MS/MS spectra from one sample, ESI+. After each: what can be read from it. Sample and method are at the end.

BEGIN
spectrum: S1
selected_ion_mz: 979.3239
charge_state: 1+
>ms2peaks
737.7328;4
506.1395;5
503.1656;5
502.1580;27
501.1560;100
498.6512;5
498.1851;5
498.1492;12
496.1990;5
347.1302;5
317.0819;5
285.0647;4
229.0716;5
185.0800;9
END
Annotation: Composition C40H60NaO26+; not identified further. (p = 0.97). RT 131 s.
Peak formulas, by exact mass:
- m/z 185.0800 C9H13O4+
- m/z 229.0716 C10H13O6+

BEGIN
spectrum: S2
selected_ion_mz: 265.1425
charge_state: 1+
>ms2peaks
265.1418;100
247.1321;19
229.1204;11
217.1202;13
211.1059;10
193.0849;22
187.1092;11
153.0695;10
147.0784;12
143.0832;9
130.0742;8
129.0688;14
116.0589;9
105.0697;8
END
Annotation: Composition C15H21O4+; not identified further. (p = 0.95). RT 147 s.
Peak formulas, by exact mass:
- m/z 105.0697 C8H9+
- m/z 129.0688 C10H9+
- m/z 143.0832 C11H11+
- m/z 147.0784 C10H11O+
- m/z 153.0695 C12H9+
- m/z 187.1092 C13H15O+ loss of C2H6O3
- m/z 193.0849 C11H13O3+ loss of C4H8O
- m/z 217.1202 C14H17O2+ loss of CH4O2
- m/z 229.1204 C15H17O2+ loss of 2 H2O
- m/z 247.1321 C15H19O3+ loss of H2O
- m/z 265.1418 C15H21O4+ (precursor)

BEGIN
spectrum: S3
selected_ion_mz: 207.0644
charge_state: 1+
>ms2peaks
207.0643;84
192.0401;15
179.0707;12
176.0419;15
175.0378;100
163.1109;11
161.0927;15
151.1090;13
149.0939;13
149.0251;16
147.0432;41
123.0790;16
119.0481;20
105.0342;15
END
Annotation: Composition C11H11O4+; not identified further. (p = 1.00). RT 164 s.
Peak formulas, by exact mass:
- m/z 105.0342 C7H5O+
- m/z 119.0481 C8H7O+ loss of C3H4O3
- m/z 123.0790 C8H11O+ loss of C3O3
- m/z 147.0432 C9H7O2+ loss of C2H4O2
- m/z 175.0378 C10H7O3+ loss of CH4O
- m/z 179.0707 C10H11O3+ loss of CO
- m/z 207.0643 C11H11O4+ (precursor)
Chance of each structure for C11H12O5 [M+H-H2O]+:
- Sinapic acid, COc1cc(C=CC(=O)O)cc(OC)c1O, p=7%
- Garjasmin, COC(=O)C1=COC2OCC3(O)C=CC1C23, p=3%
- something else, p=90%

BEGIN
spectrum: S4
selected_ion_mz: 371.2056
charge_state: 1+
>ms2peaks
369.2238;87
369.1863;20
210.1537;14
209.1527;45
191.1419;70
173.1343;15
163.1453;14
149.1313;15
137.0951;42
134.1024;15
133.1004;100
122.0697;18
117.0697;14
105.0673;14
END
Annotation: Composition C19H31O7+; not identified further. (p = 0.96). RT 170 s.
Peak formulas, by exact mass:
- m/z 117.0697 C9H9+
- m/z 133.1004 C10H13+
- m/z 137.0951 C9H13O+
- m/z 149.1313 C11H17+
- m/z 163.1453 C12H19+
- m/z 191.1419 C13H19O+
- m/z 209.1527 C13H21O2+

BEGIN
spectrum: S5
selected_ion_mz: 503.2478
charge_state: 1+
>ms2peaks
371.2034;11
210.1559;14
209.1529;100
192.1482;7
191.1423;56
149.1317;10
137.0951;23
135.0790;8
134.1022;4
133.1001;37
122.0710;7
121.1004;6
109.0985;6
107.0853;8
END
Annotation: Likely formula C24H38O11 ([M+H]+, ion C24H39O11+). (p = 0.95). RT 170 s.
Peak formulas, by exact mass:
- m/z 107.0853 C8H11+
- m/z 121.1004 C9H13+
- m/z 133.1001 C10H13+
- m/z 135.0790 C9H11O+
- m/z 137.0951 C9H13O+
- m/z 149.1317 C11H17+
- m/z 191.1423 C13H19O+
- m/z 209.1529 C13H21O2+
- m/z 371.2034 C19H31O7+
Chance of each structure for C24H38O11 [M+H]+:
- CC1=C(C=CC(C)OC2OC(COC3OCC(O)C(O)C3O)C(O)C(O)C2O)C(C)(C)CC(=O)C1, p=25%
- CC1=CC(=O)CC(C)(C)C1C=CC(C)OC1OC(COC2OC(CO)C(O)C2O)C(O)C(O)C1O, p=7%
- CC1=C(C=CC(C)OC2OC(CO)C(O)C(O)C2OC2OCC(O)(CO)C2O)C(C)(C)CC(=O)C1, p=5%
- 3-Oxo-alpha-ionol 9-[apiosyl-(1->6)-glucoside], CC1=CC(=O)CC(C)(C)C1C=CC(C)OC1OC(COC2OCC(O)(CO)C2O)C(O)C(O)C1O, p=3%
- something else, p=60%

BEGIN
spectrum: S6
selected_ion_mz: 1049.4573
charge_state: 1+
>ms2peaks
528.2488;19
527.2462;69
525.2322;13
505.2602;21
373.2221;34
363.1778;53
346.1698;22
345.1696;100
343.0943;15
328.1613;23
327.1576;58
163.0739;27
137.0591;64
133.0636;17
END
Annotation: Composition C52H73O22+; not identified further. Class: Lignan glycosides. (p = 0.97). RT 175 s.
Peak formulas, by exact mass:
- m/z 133.0636 C9H9O+
- m/z 137.0591 C8H9O2+
- m/z 163.0739 C10H11O2+
- m/z 327.1576 C20H23O4+
- m/z 343.0943 C22H15O4+
- m/z 363.1778 C20H27O6+
- m/z 373.2221 C19H33O7+
Chance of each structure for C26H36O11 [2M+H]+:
- Secoisolariciresinol monoglucoside, COc1cc(CC(CO)C(COC2OC(CO)C(O)C(O)C2O)Cc2ccc(O)c(OC)c2)ccc1O, p=30%
- COc1cc(CC(CO)C(CO)Cc2ccc(OC3OC(CO)C(O)C(O)C3O)c(OC)c2)ccc1O, p=5%
- something else, p=65%

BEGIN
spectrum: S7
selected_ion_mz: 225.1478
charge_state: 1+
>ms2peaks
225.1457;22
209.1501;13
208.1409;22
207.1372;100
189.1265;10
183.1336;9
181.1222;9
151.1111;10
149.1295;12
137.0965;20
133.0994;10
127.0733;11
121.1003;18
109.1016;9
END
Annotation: Likely formula C13H20O3 ([M+H]+, ion C13H21O3+). (p = 0.91). RT 186 s.
Peak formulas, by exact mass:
- m/z 109.1016 C8H13+
- m/z 121.1003 C9H13+
- m/z 127.0733 C7H11O2+ loss of C6H10O
- m/z 133.0994 C10H13+ loss of C3H8O3
- m/z 137.0965 C9H13O+ loss of C4H8O2
- m/z 151.1111 C10H15O+ loss of C3H6O2
- m/z 181.1222 C11H17O2+ loss of C2H4O
- m/z 189.1265 C13H17O+ loss of 2 H2O
- m/z 207.1372 C13H19O2+ loss of H2O
- m/z 225.1457 C13H21O3+ (precursor)

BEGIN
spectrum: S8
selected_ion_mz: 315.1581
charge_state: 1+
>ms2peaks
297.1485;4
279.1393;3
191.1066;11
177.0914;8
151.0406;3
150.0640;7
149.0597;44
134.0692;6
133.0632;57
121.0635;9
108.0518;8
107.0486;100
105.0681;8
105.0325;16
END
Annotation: Composition C19H23O4+; not identified further. Possibly formed in the source. (p = 1.00). RT 190 s.
Peak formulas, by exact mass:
- m/z 105.0325 C7H5O+
- m/z 105.0681 C8H9+
- m/z 107.0486 C7H7O+
- m/z 121.0635 C8H9O+
- m/z 133.0632 C9H9O+
- m/z 149.0597 C9H9O2+
- m/z 177.0914 C11H13O2+
- m/z 191.1066 C12H15O2+

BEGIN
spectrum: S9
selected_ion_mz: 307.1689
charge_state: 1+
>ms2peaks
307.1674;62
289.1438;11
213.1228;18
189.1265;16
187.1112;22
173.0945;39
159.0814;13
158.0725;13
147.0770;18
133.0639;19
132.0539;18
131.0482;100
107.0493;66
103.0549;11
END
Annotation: Composition C21H23O2+; not identified further. (p = 0.98). RT 212 s.
Peak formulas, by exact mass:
- m/z 103.0549 C8H7+
- m/z 107.0493 C7H7O+
- m/z 131.0482 C9H7O+
- m/z 133.0639 C9H9O+
- m/z 159.0814 C11H11O+
- m/z 173.0945 C12H13O+
- m/z 187.1112 C13H15O+
- m/z 189.1265 C13H17O+
- m/z 307.1674 C21H23O2+ (precursor)

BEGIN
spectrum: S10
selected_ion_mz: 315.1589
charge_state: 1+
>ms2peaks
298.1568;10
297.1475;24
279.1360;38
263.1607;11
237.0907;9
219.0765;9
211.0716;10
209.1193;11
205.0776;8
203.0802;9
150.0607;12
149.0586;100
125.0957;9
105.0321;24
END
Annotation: Composition C19H23O4+; not identified further. (p = 0.95). RT 226 s.
Peak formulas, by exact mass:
- m/z 105.0321 C7H5O+
- m/z 125.0957 C8H13O+
- m/z 149.0586 C9H9O2+
- m/z 211.0716 C14H11O2+
- m/z 237.0907 C16H13O2+ loss of C3H10O2
- m/z 279.1360 C19H19O2+ loss of 2 H2O
- m/z 297.1475 C19H21O3+ loss of H2O

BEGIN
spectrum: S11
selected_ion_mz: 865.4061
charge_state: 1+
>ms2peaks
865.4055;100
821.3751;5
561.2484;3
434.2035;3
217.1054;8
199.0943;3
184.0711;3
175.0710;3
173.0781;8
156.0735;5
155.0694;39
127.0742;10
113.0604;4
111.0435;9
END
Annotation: Composition C40H65O20+; not identified further. Another ion of the same compound would help confirm this. (p = 0.90). RT 316 s.
Peak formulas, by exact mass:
- m/z 111.0435 C6H7O2+
- m/z 113.0604 C6H9O2+
- m/z 127.0742 C7H11O2+
- m/z 155.0694 C8H11O3+
- m/z 173.0781 C8H13O4+
- m/z 199.0943 C10H15O4+
- m/z 217.1054 C10H17O5+
- m/z 561.2484 C26H41O13+
- m/z 821.3751 C38H61O19+ loss of C2H4O
- m/z 865.4055 C40H65O20+ (precursor)

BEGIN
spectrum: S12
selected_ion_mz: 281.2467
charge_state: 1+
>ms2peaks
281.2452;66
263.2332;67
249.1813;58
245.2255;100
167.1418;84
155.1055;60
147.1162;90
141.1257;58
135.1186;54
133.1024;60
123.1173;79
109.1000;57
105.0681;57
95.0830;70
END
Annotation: Composition C18H33O2+; not identified further. (p = 0.98). RT 326 s.
Peak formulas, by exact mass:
- m/z 105.0681 C8H9+
- m/z 109.1000 C8H13+
- m/z 123.1173 C9H15+
- m/z 141.1257 C9H17O+
- m/z 147.1162 C11H15+
- m/z 155.1055 C9H15O2+
- m/z 167.1418 C11H19O+
- m/z 245.2255 C18H29+ loss of 2 H2O
- m/z 263.2332 C18H31O+ loss of H2O
- m/z 281.2452 C18H33O2+ (precursor)

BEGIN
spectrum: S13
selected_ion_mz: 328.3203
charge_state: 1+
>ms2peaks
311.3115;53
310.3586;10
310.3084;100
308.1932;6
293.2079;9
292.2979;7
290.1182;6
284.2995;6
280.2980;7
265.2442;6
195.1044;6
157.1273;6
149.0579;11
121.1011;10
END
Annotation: Composition C20H42NO2+; not identified further. (p = 0.94). RT 351 s.
Peak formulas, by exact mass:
- m/z 121.1011 C9H13+
- m/z 280.2980 C19H38N+ loss of CH4O2
- m/z 292.2979 C20H38N+ loss of 2 H2O
- m/z 310.3084 C20H40NO+ loss of H2O

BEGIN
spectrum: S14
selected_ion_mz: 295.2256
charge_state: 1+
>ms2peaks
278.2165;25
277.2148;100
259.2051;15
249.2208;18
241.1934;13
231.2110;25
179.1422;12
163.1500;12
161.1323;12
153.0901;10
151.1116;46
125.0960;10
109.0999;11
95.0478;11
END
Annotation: Composition C16H32NaO3+; not identified further. (p = 1.00). RT 366 s.
Peak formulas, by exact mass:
- m/z 125.0960 C8H13O+
- m/z 151.1116 C10H15O+
- m/z 161.1323 C12H17+
- m/z 277.2148 C16H30NaO2+ loss of H2O

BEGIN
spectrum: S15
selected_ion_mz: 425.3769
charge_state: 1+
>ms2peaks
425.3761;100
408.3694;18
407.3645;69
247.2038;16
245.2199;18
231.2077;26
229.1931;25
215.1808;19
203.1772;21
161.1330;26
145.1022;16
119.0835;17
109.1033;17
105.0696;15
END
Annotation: Composition C30H49O+; not identified further. (p = 0.98). RT 473 s.
Peak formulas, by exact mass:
- m/z 105.0696 C8H9+
- m/z 119.0835 C9H11+
- m/z 145.1022 C11H13+
- m/z 161.1330 C12H17+
- m/z 203.1772 C15H23+
- m/z 229.1931 C17H25+
- m/z 231.2077 C17H27+
- m/z 247.2038 C17H27O+
- m/z 407.3645 C30H47+ loss of H2O
- m/z 425.3761 C30H49O+ (precursor)

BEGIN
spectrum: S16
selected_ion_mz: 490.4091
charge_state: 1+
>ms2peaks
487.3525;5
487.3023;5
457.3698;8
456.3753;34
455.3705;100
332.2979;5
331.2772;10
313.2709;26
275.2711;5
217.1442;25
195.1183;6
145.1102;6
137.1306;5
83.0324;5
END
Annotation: Composition C27H56NO6+; not identified further. Class: Glycerolipids. (p = 0.99). RT 473 s.
Peak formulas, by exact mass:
- m/z 137.1306 C10H17+
- m/z 313.2709 C19H37O3+
- m/z 455.3705 C27H51O5+ loss of H2O + NH3

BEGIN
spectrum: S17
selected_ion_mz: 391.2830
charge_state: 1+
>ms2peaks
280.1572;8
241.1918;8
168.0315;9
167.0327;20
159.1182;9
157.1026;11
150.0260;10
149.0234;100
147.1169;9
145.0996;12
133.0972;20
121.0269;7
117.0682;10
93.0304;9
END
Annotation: Composition C24H39O4+; not identified further. (p = 0.98). RT 508 s.
Peak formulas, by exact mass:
- m/z 117.0682 C9H9+
- m/z 121.0269 C7H5O2+
- m/z 145.0996 C11H13+
- m/z 147.1169 C11H15+
- m/z 149.0234 C8H5O3+
- m/z 167.0327 C8H7O4+
- m/z 241.1918 C18H25+

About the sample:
Species: Homo sapiens
MS platform: maXis
Material: skin swab
Project: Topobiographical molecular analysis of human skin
